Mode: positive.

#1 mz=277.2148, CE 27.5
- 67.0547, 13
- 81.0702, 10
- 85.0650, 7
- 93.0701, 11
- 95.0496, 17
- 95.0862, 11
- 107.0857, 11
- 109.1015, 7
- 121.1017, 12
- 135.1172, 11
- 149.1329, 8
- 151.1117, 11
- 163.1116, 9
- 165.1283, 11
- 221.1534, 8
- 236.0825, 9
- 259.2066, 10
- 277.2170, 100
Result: The ion is C18H29O2+. Likely class: Fatty Acyls. Confidence 0.99. Elutes at 103 s.
Peak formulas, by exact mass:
  277.2170 precursor
  259.2066 C18H27O+ (loss of H2O)
  221.1534 C14H21O2+ (loss of C4H8)
  165.1283 C11H17O+
  163.1116 C11H15O+
  151.1117 C10H15O+
  149.1329 C11H17+
  135.1172 C10H15+
  121.1017 C9H13+
  109.1015 C8H13+
  107.0857 C8H11+
  95.0862 C7H11+
  95.0496 C6H7O+
  93.0701 C7H9+
  85.0650 C5H9O+
  81.0702 C6H9+
  67.0547 C5H7+

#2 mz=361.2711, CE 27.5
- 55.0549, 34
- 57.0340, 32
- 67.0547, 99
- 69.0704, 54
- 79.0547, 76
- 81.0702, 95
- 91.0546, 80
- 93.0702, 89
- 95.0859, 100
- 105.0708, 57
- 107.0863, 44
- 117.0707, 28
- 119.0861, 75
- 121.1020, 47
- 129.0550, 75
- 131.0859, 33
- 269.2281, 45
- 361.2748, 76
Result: The ion is C23H37O3+. Confidence 1.00. Elutes at 139 s.
Peak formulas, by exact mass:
  361.2748 precursor
  269.2281 C20H29+ (loss of C3H8O3)
  131.0859 C10H11+
  129.0550 C6H9O3+
  121.1020 C9H13+
  119.0861 C9H11+
  117.0707 C9H9+
  107.0863 C8H11+
  105.0708 C8H9+
  95.0859 C7H11+
  93.0702 C7H9+
  91.0546 C7H7+
  81.0702 C6H9+
  79.0547 C6H7+
  69.0704 C5H9+
  67.0547 C5H7+
  57.0340 C3H5O+
  55.0549 C4H7+

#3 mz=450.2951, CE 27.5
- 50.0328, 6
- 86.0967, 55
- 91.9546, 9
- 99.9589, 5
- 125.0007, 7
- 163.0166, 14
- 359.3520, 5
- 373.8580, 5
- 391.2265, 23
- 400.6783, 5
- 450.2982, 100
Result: The ion is C22H45NO6P+. Likely class: Glycerophospholipids. Confidence 0.98. Elutes at 141 s.
Peak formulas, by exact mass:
  450.2982 precursor
  391.2265 C19H36O6P+ (loss of C3H9N)
  163.0166 C5H8O4P+
  125.0007 C2H6O4P+
  86.0967 C5H12N+

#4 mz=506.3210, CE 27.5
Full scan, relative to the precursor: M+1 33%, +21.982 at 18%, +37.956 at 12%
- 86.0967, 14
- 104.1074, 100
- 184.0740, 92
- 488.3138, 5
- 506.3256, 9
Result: [M+H]+ of LPC 17:2, C25H48NO7P (rule-based lipid annotation). Elutes at 141 s.
Peak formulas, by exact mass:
  506.3256 precursor
  488.3138 C25H47NO6P+ (loss of H2O)
  184.0740 C5H15NO4P+
  104.1074 C5H14NO+
  86.0967 C5H12N+

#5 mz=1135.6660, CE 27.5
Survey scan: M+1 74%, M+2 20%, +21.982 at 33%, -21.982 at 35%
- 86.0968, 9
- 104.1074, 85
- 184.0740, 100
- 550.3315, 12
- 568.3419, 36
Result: The ion is C60H101N2O14P2+. Confidence 0.91. Elutes at 148 s.
Peak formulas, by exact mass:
  184.0740 C5H15NO4P+
  104.1074 C5H14NO+
  86.0968 C5H12N+

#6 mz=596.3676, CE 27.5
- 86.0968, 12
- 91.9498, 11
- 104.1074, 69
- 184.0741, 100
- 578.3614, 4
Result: Lipid: LPC 24:6 (C32H54NO7P, [M+H]+). Elutes at 182 s.
Peak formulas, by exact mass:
  578.3614 C32H53NO6P+ (loss of H2O)
  184.0741 C5H15NO4P+
  104.1074 C5H14NO+
  86.0968 C5H12N+

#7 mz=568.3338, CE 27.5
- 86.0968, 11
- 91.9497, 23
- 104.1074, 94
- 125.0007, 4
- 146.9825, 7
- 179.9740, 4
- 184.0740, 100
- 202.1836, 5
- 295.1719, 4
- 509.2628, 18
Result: The ion is C28H52NNaO7P+. Likely class: Glycerophospholipids. Confidence 0.92. Elutes at 184 s.
Peak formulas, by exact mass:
  509.2628 C25H43NaO7P+ (loss of C3H9N)
  295.1719 C20H23O2+
  146.9825 C2H5NaO4P+
  104.1074 C5H14NO+
  86.0968 C5H12N+

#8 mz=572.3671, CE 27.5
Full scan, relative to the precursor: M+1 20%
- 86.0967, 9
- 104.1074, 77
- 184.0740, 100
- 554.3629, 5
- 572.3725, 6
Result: Lipid LPC 22:4 (C30H54NO7P, [M+H]+), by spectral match. Belongs to lysophosphatidylcholine. Elutes at 192 s.
Peak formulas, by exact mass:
  572.3725 precursor
  554.3629 C30H53NO6P+ (loss of H2O)
  184.0740 C5H15NO4P+
  104.1074 C5H14NO+

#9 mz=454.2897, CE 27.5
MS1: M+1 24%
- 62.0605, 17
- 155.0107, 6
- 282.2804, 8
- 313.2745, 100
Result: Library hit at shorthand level: LPE 16:0 | C21H44NO7P | [M+H]+. Compound class: lysophosphatidylethanolamine. Elutes at 192 s.
Peak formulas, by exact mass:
  313.2745 C19H37O3+
  282.2804 C18H36NO+
  155.0107 C3H8O5P+
  62.0605 C2H8NO+

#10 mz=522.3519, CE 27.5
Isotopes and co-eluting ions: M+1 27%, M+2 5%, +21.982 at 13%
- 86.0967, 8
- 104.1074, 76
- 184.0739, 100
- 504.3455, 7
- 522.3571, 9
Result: C26H52NO7P, seen as [M+H]+: LPC 18:1. Class: lysophosphatidylcholine. Elutes at 205 s.
Peak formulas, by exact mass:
  522.3571 precursor
  504.3455 C26H51NO6P+ (loss of H2O)
  184.0739 C5H15NO4P+
  104.1074 C5H14NO+
  86.0967 C5H12N+

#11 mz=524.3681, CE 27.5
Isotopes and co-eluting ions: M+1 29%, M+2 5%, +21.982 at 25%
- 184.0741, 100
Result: The ion is C26H55NO7P+. Likely class: Glycerophospholipids. Confidence 1.00. Elutes at 232 s.
Peak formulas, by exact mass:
  184.0741 C5H15NO4P+

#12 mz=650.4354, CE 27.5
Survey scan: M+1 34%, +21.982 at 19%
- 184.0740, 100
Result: The ion is C33H65NO9P+. Likely class: Glycerophospholipids. Confidence 1.00. Elutes at 232 s.
Peak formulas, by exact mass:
  184.0740 C5H15NO4P+

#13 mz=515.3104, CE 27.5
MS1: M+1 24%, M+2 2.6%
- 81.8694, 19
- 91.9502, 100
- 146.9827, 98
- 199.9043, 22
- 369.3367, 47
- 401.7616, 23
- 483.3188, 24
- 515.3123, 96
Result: Not annotated. Elutes at 284 s.

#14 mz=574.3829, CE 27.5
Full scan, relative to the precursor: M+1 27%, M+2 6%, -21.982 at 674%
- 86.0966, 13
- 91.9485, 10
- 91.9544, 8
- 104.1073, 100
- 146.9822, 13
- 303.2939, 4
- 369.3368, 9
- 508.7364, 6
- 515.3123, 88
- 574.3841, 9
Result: Ion C28H58NNaO7P+, likely [M+Na]+ of C28H58NO7P; structure open. Likely class: Glycerophospholipids. Confidence 0.97. Elutes at 299 s.
Peak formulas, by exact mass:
  574.3841 precursor
  515.3123 C25H49NaO7P+ (loss of C3H9N)
  369.3368 C23H45O3+
  146.9822 C2H5NaO4P+
  104.1073 C5H14NO+
  86.0966 C5H12N+

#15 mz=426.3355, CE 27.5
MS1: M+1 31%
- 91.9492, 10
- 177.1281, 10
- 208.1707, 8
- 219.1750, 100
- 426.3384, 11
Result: The ion is C28H44NO2+. Likely class: Benzene and substituted derivatives. Confidence 0.99. Elutes at 316 s.
Peak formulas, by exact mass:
  426.3384 precursor
  219.1750 C15H23O+
  208.1707 C13H22NO+
  177.1281 C12H17O+

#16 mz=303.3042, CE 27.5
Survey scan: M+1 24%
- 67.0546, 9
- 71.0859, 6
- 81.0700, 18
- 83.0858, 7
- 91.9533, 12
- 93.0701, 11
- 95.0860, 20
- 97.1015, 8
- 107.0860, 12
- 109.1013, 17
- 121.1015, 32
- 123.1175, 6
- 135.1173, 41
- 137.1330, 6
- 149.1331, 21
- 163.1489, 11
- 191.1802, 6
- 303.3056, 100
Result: The ion is C22H39+. Confidence 0.98. Elutes at 355 s.
Ranked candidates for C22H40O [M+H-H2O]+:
  2-ethyl-3-[(2Z,5Z)-octadeca-2,5-dienyl]oxirane, CCCCCCCCCCCCC=CCC=CCC1OC1CC 5%
  CCC=CCC=CCC=CC(O)CCCCCCCCCCC (in silico) 3%
  2-dodecyl-3-[(2Z,5Z)-octa-2,5-dienyl]oxirane, CCC=CCC=CCC1OC1CCCCCCCCCCCC 3%
  other 89%
Peak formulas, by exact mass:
  303.3056 precursor
  191.1802 C14H23+
  163.1489 C12H19+
  149.1331 C11H17+
  137.1330 C10H17+
  135.1173 C10H15+
  123.1175 C9H15+
  121.1015 C9H13+
  109.1013 C8H13+
  107.0860 C8H11+
  97.1015 C7H13+
  95.0860 C7H11+
  93.0701 C7H9+
  83.0858 C6H11+
  81.0700 C6H9+
  71.0859 C5H11+
  67.0546 C5H7+

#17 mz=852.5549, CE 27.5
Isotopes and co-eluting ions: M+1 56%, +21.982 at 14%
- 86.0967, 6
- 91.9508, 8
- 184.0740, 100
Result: PC 42:11, C50H78NO8P, [M+H]+; phosphatidylcholine by its class-specific fragments. Elutes at 378 s.
Peak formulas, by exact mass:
  184.0740 C5H15NO4P+
  86.0967 C5H12N+

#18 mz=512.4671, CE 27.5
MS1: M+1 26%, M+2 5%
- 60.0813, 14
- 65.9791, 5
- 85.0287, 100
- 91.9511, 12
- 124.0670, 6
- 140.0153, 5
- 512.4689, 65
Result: The ion is C31H62NO4+. Likely class: Fatty Acyls. Confidence 1.00. Elutes at 412 s.
Peak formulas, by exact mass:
  512.4689 precursor
  85.0287 C4H5O2+
  60.0813 C3H10N+

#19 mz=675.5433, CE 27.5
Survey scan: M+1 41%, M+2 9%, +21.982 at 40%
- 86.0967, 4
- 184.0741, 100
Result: Ion C37H76N2O6P+, likely [M+H]+ of C37H75N2O6P; structure open. Confidence 0.95. Elutes at 415 s.
Peak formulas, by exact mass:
  184.0741 C5H15NO4P+
  86.0967 C5H12N+

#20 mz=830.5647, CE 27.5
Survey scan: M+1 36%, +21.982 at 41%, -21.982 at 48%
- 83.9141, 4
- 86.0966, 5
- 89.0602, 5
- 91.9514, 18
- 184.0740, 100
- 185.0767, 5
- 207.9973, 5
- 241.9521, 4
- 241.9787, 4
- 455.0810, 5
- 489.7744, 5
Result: phosphatidylcholine; PC 40:8; C48H80NO8P; [M+H]+. Elutes at 416 s.
Peak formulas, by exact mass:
  184.0740 C5H15NO4P+
  86.0966 C5H12N+

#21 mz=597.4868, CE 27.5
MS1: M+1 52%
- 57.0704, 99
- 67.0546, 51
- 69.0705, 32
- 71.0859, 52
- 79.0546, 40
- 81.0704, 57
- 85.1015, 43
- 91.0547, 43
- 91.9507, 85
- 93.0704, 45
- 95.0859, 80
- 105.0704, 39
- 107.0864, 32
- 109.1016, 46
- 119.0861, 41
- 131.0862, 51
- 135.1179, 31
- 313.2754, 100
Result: The ion is C39H65O4+. Confidence 0.93. Elutes at 419 s.
Peak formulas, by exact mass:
  313.2754 C19H37O3+
  135.1179 C10H15+
  131.0862 C10H11+
  119.0861 C9H11+
  109.1016 C8H13+
  107.0864 C8H11+
  105.0704 C8H9+
  95.0859 C7H11+
  93.0704 C7H9+
  91.0547 C7H7+
  85.1015 C6H13+
  81.0704 C6H9+
  79.0546 C6H7+
  71.0859 C5H11+
  69.0705 C5H9+
  67.0546 C5H7+
  57.0704 C4H9+

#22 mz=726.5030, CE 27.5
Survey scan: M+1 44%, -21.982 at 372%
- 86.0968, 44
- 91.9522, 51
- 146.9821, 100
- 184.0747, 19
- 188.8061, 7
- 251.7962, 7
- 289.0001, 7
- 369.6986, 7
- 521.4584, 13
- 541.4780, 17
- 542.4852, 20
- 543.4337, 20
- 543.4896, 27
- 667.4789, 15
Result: Ion C38H74NNaO8P+, likely [M+Na]+ of C38H74NO8P; structure open. Likely class: Glycerophospholipids. Confidence 0.96. Elutes at 429 s.
Peak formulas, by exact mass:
  543.4896 C33H68O3P+
  146.9821 C2H5NaO4P+
  86.0968 C5H12N+

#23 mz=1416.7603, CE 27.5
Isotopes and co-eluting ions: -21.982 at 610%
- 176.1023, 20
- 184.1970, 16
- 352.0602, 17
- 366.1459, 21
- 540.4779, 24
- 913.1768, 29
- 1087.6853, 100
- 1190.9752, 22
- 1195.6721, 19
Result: No annotation. Elutes at 429 s.

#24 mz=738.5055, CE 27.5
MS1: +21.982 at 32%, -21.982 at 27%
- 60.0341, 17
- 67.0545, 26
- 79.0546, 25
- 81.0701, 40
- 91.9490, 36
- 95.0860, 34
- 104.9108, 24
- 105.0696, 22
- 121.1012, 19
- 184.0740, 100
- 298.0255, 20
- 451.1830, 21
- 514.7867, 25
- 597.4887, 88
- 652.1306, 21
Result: The ion is C41H73NO8P+. Likely class: Glycerophospholipids. Confidence 1.00. Elutes at 438 s.
Peak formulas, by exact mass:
  597.4887 C39H65O4+
  184.0740 C5H15NO4P+
  121.1012 C9H13+
  105.0696 C8H9+
  95.0860 C7H11+
  81.0701 C6H9+
  79.0546 C6H7+
  67.0545 C5H7+

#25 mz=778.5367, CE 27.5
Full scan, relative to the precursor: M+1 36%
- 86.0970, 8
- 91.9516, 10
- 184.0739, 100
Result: Ion C44H77NO8P+, likely [M+H]+ of C44H76NO8P; structure open. Likely class: Glycerophospholipids. Confidence 0.90. Elutes at 447 s.
Peak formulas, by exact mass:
  184.0739 C5H15NO4P+
  86.0970 C5H12N+

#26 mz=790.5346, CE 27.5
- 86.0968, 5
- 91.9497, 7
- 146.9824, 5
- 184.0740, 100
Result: Ion formula probably C45H77NO8P+. Elutes at 455 s.
Peak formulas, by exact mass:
  184.0740 C5H15NO4P+
  86.0968 C5H12N+

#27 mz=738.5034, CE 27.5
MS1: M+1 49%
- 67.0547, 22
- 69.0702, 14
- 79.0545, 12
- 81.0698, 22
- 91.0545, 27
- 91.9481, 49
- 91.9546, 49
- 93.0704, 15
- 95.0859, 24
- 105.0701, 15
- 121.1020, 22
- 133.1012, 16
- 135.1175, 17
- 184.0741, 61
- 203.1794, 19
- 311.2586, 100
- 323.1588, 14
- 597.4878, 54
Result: The ion is C41H73NO8P+. Likely class: Glycerophospholipids. Confidence 1.00. Elutes at 468 s.
Peak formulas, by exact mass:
  311.2586 C19H35O3+
  203.1794 C15H23+
  184.0741 C5H15NO4P+
  135.1175 C10H15+
  133.1012 C10H13+
  121.1020 C9H13+
  105.0701 C8H9+
  95.0859 C7H11+
  93.0704 C7H9+
  91.0545 C7H7+
  81.0698 C6H9+
  79.0545 C6H7+
  69.0702 C5H9+
  67.0547 C5H7+

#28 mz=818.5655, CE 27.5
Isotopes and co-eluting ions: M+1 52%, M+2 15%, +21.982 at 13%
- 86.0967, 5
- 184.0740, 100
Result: The ion is C47H81NO8P+. Likely class: Glycerophospholipids. Confidence 0.94. Elutes at 468 s.
Peak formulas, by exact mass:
  184.0740 C5H15NO4P+
  86.0967 C5H12N+

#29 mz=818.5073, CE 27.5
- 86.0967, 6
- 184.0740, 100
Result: [M+K]+ of PC 36:5, C44H78NO8P. This ion alone may not settle the call. Confidence 0.90. Elutes at 468 s.
Peak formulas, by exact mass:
  86.0967 C5H12N+

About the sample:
Sample origin: Mus musculus
Mass spectrometer: Thermo Q Exactive Orbitrap
Run details: material: blood plasma; treatment: dimethyl fumarate; medium: control diet; chromatography: Reversed phase; Thermo Acclaim C30 (150 x 2.1mm,3um); diet: ctrl; sample source: Plasma
Title: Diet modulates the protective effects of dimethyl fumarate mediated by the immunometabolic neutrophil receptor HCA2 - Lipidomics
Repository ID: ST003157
